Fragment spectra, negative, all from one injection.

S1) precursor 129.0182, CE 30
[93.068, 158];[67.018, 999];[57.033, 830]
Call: Fragments: 67.018 C4H3O-, 57.033 C3H5O-. Composition C5H5O4-; not identified further. Confidence 0.99. Observed at 6.2 min.

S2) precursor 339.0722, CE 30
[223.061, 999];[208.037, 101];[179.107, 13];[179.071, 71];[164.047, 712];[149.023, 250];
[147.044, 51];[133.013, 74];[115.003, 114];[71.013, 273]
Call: C15H16O9, seen as [M-H]-. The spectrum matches Sinapoyl malate, COc1cc(C=CC(=O)OC(CC(=O)O)C(=O)O)cc(OC)c1O (MSI level 2). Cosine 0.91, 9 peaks. Observed at 6.2 min.

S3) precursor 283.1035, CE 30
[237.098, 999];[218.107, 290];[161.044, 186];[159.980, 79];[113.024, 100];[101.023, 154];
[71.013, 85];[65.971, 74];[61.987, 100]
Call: Assigned ions: 237.098 C9H17O7-, 161.044 C6H9O5-. Composition C10H19O9-; not identified further. Confidence 1.00. Observed at 6.2 min.

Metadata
Organism or sample type: Arabidopsis thaliana
Mass spectrometer: Thermo Q Exactive HF hybrid Orbitrap
This injection: method: HILIC amide, negative mode; material: plant tissue
Data set: Arabidopsis Nit1 knockout metabolomics
